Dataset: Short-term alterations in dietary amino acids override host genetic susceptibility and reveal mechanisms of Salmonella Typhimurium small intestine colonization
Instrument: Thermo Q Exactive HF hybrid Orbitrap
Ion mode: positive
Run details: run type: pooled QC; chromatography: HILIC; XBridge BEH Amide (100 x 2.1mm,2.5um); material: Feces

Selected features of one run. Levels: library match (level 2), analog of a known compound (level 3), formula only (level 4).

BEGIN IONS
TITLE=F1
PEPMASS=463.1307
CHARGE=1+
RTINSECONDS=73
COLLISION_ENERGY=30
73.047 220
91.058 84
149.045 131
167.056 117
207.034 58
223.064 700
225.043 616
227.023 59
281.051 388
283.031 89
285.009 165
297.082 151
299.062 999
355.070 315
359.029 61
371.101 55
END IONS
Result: No confident match or formula.

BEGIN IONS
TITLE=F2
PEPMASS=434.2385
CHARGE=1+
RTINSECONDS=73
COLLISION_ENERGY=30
55.055 108 C4H7+
57.034 125 C3H5O+
59.049 106 C3H7O+
69.070 77 C5H9+
71.049 107 C4H7O+
74.096 999 C4H12N+
81.070 56 C6H9+
83.050 57 C5H7O+
95.086 78 C7H11+
97.065 170 C6H9O+
99.044 321 C5H7O2+
99.080 57 C6H11O+
101.060 111 C5H9O2+
111.081 71 C7H11O+
113.059 102 C6H9O2+
123.080 65 C8H11O+
212.134 62
434.237 87 C20H36NO9+ precursor
END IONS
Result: Composition C20H36NO9+; not identified further. (p = 0.92)

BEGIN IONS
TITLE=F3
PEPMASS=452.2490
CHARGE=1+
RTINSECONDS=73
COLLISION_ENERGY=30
55.055 404 C4H7+
57.034 594 C3H5O+
59.049 292 C3H7O+
67.054 168 C5H7+
69.033 177 C4H5O+
71.049 367 C4H7O+
73.065 236 C4H9O+
85.065 253 C5H9O+
95.086 208 C7H11+
97.065 794 C6H9O+
99.044 999 C5H7O2+
101.060 189 C5H9O2+
111.080 203 C7H11O+
113.060 482 C6H9O2+
115.076 164 C6H11O2+
123.080 183 C8H11O+
131.070 162 C6H11O3+
452.249 419 C20H38NO10+ precursor
END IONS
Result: Tentative composition C20H38NO10+. This ion alone may not settle the call. (p = 0.85)

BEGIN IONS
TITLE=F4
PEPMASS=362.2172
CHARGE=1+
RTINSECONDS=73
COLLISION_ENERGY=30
55.055 275 C4H7+
57.034 326 C3H5O+
59.049 221 C3H7O+
67.054 166 C5H7+
69.070 245 C5H9+
71.049 256 C4H7O+
73.065 160 C4H9O+
85.065 202 C5H9O+
97.065 759 C6H9O+
99.044 999 C5H7O2+
101.060 347 C5H9O2+
111.080 268 C7H11O+
113.060 914 C6H9O2+
115.075 195 C6H11O2+
123.080 245 C8H11O+
131.071 221 C6H11O3+
157.086 158 C8H13O3+
362.219 170 C17H32NO7+ precursor
END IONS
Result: C17H32NO7+; most likely C17H28O7 as [M+NH4]+. No structure assigned. (p = 0.84)

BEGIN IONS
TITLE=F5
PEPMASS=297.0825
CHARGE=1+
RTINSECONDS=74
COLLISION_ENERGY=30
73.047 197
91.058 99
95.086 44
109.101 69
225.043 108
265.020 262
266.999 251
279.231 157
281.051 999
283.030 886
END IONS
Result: No confident match or formula.

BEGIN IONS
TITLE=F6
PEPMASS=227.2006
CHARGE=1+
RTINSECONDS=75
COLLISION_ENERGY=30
55.055 308 C4H7+
57.070 318 C4H9+
69.070 859 C5H9+
81.071 586 C6H9+
83.086 332 C6H11+
85.065 388 C5H9O+
93.070 269 C7H9+
95.086 999 C7H11+
107.086 500 C8H11+
109.101 866 C8H13+
121.101 553 C9H13+
123.117 701 C9H15+
135.117 443
149.133 464 C11H17+
151.148 785
191.180 738 C14H23+
209.154 431
227.203 504 C14H27O2+ precursor
END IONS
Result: Level 3: C14H26O2 | [M+H]+ | FA 14:1 or isomer. The chain is known only by its carbons and double bonds.

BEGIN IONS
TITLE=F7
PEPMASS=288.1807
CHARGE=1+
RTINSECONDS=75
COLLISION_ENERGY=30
55.055 371 C4H7+
57.034 296 C3H5O+
69.070 341 C5H9+
83.086 484 C6H11+
85.066 303 C5H9O+
95.086 451 C7H11+
97.065 837 C6H9O+
99.044 999 C5H7O2+
99.081 300 C6H11O+
101.060 448 C5H9O2+
107.085 309 C8H11+
109.101 369 C8H13+
111.080 809 C7H11O+
113.060 596 C6H9O2+
121.101 325 C9H13+
123.081 607 C8H11O+
123.117 303 C9H15+
179.107 521 C11H15O2+
END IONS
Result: Tentative composition C14H26NO5+. (p = 0.89)

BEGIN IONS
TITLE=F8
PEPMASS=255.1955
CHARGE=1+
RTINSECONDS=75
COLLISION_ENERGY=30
57.070 256 C4H9+
69.070 245 C5H9+
81.071 161 C6H9+
83.086 192 C6H11+
95.086 369 C7H11+
97.065 260 C6H9O+
99.044 158 C5H7O2+
107.086 207 C8H11+
109.101 519 C8H13+
121.101 248 C9H13+
123.080 177 C8H11O+
135.117 230 C10H15+
137.096 215 C9H13O+
149.133 162 C11H17+
191.180 309 C14H23+
195.138 999 C12H19O2+
219.174 257 C15H23O+
237.185 812 C15H25O2+
END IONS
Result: C15H27O3+; most likely C15H26O3 as [M+H]+. No structure assigned. (p = 0.81)
